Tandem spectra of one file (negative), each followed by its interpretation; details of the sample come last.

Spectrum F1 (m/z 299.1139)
58.0061  5
59.0139  100 = C2H3O2-
71.0139  68 = C3H3O2-
72.9931  8 = C2HO3-
74.0248  5
85.0296  13 = C4H5O2-
87.0091  4 = C3H3O3-
88.0406  5
89.0246  80 = C3H5O3-
93.0348  5
101.0246  33 = C4H5O3- (loss of C10H14O4)
107.0504  15
113.0247  27 = C5H5O3- (loss of C9H14O4)
119.0353  33 = C4H7O4- (loss of C10H12O3)
119.0503  30 = C8H7O- (loss of C6H12O6)
137.0249  11
137.0610  20 = C8H9O2- (loss of C6H10O5)
138.0564  12
-> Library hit: Salidroside; C14H20O7; [M-H]-; c1cc(O)ccc1CCOC1OC(CO)C(O)C(O)C1O. Isomers are not excluded. Belongs to Organic oxygen compounds > Organooxygen compounds. Collision energy 27.5.

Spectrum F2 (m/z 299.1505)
59.0139  73 = C2H3O2-
60.0171  1
71.0503  8 = C4H7O-
151.0042  1
177.1286  20 = C12H17O- (loss of C3H6O5)
178.1324  2
195.1392  15 = C12H19O2- (loss of C3H4O4)
196.1424  1
213.1501  2
217.0030  1
227.0359  1
237.1498  16 = C14H21O3- (loss of CH2O3)
239.1291  42 = C13H19O4- (loss of C2H4O2)
240.1321  3
256.0380  12
284.0330  35
285.0362  3
299.1502  100 = C15H23O6- precursor
-> Composition C15H23O6-; not identified further. Collision energy 27.5.

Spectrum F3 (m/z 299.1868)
57.0346  3 = C3H5O-
59.0139  9 = C2H3O2-
85.0297  5 = C4H5O2-
95.0504  3 = C6H7O-
97.0660  12 = C6H9O-
99.0818  5 = C6H11O-
137.0974  3 = C9H13O- (loss of C7H14O4)
139.1132  5 = C9H15O- (loss of C7H12O4)
143.0717  9 = C7H11O3- (loss of C9H16O2)
149.0977  4 = C10H13O- (loss of C6H14O4)
155.1081  8 = C9H15O2- (loss of C7H12O3)
181.0869  2 = C10H13O3- (loss of C6H14O2)
183.1029  27 = C10H15O3- (loss of C6H12O2)
193.0876  2
201.1134  15 = C10H17O4- (loss of C6H10O)
263.1658  4 = C16H23O3- (loss of 2 H2O)
281.1760  2 = C16H25O4- (loss of H2O)
299.1866  100 = C16H27O5- precursor
-> Composition C16H27O5-; not identified further. Likely class: Fatty Acyls. Collision energy 27.5.

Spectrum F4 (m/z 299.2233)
59.0138  4 = C2H3O2-
138.0564  2
185.0071  1
217.0027  4
235.2058  1
237.2226  68 = C16H29O- (loss of CH2O3)
238.2257  5
255.2339  2
281.2127  35 = C17H29O3- (loss of H2O)
284.0321  2
299.2232  100 = C17H31O4- precursor
-> Likely formula C17H32O4 ([M-H]-, ion C17H31O4-). Likely class: Fatty Acyls. Collision energy 27.5.
Structure candidates for C17H32O4 [M-H]-, most likely first: Heptadecanedioic acid, O=C(O)CCCCCCCCCCCCCCCC(=O)O (0.48); not listed (0.52)

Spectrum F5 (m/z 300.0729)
74.0247  1
75.0088  2
123.0328  18 = C6H5NO2-•
135.0302  10 = C4H7O5- (loss of C8H7NO3)
138.0563  100 = C7H8NO2- (loss of C5H6O6)
139.0600  3
180.0665  2
-> Composition C12H14NO8-; not identified further. Collision energy 27.5.

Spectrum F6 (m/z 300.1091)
93.0348  2
94.0381  1
123.0328  11 = C6H5NO2-•
137.0247  2
138.0284  2
138.0563  100 = C7H8NO2- (loss of C6H10O5)
139.0596  3
180.0666  2
300.1092  5 = C13H18NO7- precursor
-> Composition C13H18NO7-; not identified further. Collision energy 27.5.

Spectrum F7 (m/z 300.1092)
123.0329  11 = C6H5NO2-•
138.0563  100 = C7H8NO2- (loss of C6H10O5)
139.0599  4
180.0668  2
300.1095  5 = C13H18NO7- precursor
-> Likely formula C13H19NO7 ([M-H]-, ion C13H18NO7-). Collision energy 27.5.
Structure candidates for C13H19NO7 [M-H]-, most likely first: CCC1=C(C)C(=O)N(C2OC(CO)C(O)C(O)C2O)C1=O (0.33); not listed (0.67)

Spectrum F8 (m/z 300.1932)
66.0348  1
87.0564  18 = C3H7N2O-
97.0409  2
116.0719  30 = C5H10NO2- (loss of C9H16N2O2)
130.0875  93 = C6H12NO2- (loss of C8H14N2O2)
131.0909  3
138.0565  2
139.0879  6 = C7H11N2O- (loss of C7H15NO3)
141.1036  4 = C7H13N2O- (loss of C7H13NO3)
143.1194  2
155.1193  2
157.1350  2
169.0983  11 = C8H13N2O2- (loss of C6H13NO2)
183.1138  6 = C9H15N2O2- (loss of C5H11NO2)
185.1661  20 = C10H21N2O- (loss of C4H5NO3)
256.2033  21 = C13H26N3O2- (loss of CO2)
271.0615  2
300.1932  100 = C14H26N3O4- precursor
-> Likely formula C14H27N3O4 ([M-H]-, ion C14H26N3O4-). Collision energy 27.5.
Structure candidates for C14H27N3O4 [M-H]-, most likely first: Ala-Val-Leu, CC(C)CC(NC(=O)C(NC(=O)C(C)N)C(C)C)C(=O)O (0.23); Ala-Val-Ile, CCC(C)C(NC(=O)C(NC(=O)C(C)N)C(C)C)C(=O)O (0.17); not listed (0.60)

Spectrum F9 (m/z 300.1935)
73.0408  16 = C2H5N2O-
83.0252  3
129.1039  1
130.0876  100 = C6H12NO2- (loss of C8H14N2O2)
131.0911  1
139.0878  6 = C7H11N2O- (loss of C7H15NO3)
141.1036  6 = C7H13N2O- (loss of C7H13NO3)
143.1195  5 = C7H15N2O- (loss of C7H11NO3)
147.0090  2
148.0123  1
169.0984  21 = C8H13N2O2- (loss of C6H13NO2)
182.1553  1
199.1818  39 = C11H23N2O- (loss of C3H3NO3)
200.1844  2
243.1715  2
256.2032  15 = C13H26N3O2- (loss of CO2)
270.0477  1
300.1931  89 = C14H26N3O4- precursor
-> Composition C14H26N3O4-; not identified further. Collision energy 27.5.

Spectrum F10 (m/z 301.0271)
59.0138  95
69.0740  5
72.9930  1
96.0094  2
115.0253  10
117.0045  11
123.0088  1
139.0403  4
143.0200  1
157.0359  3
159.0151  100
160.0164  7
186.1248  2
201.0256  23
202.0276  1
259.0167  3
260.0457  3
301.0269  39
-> Not annotated. Collision energy 27.5.

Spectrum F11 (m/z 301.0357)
57.0345  8
63.0241  5 = C5H3-
65.0032  6 = C4HO-
83.0140  8 = C4H3O2-
93.0348  9
107.0140  8
121.0297  14 = C7H5O2- (loss of C8H4O5)
125.0246  36
149.0244  9 = C8H5O3- (loss of C7H4O4)
151.0037  17
159.0451  5
163.0401  6
187.0402  8 = C11H7O3- (loss of C4H2O4)
215.0353  7 = C12H7O4- (loss of C3H2O3)
227.0348  7 = C13H7O4- (loss of C2H2O3)
255.0303  7
273.0408  45 = C14H9O6- (loss of CO)
301.0356  100 = C15H9O7- precursor
-> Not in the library, but it fragments like Dihydrokaempferol (O=C1c2c(O)cc(O)cc2OC(c2ccc(O)cc2)C1O) offset by +13.9793 = +O -H2. Formula C15H10O7, [M-H]-. Likely change: CH2 oxidized to a carbonyl. The scaffold is a hypothesis. Collision energy 27.5.

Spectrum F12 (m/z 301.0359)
59.0138  9
63.0240  7 = C5H3-
65.0033  9 = C4HO-
107.0141  9
136.0771  8
147.0452  5
149.0246  9 = C8H5O3- (loss of C7H4O4)
151.0037  15
183.0454  5 = C12H7O2- (loss of C3H2O5)
211.0405  5 = C13H7O3- (loss of C2H2O4)
227.0351  17 = C13H7O4- (loss of C2H2O3)
229.0507  5 = C13H9O4- (loss of C2O3)
255.0299  66
257.0456  44 = C14H9O5- (loss of CO2)
257.1299  20
283.0249  69
284.0315  14
301.0355  100 = C15H9O7- precursor
-> Composition C15H9O7-; not identified further. Collision energy 27.5.

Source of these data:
Organism listed for the study: Platycodon grandiflorus
MS platform: Q Exactive
Data set: Reference metabolome of Platycodon grandiflorus, several tissues, redundant spectra removed
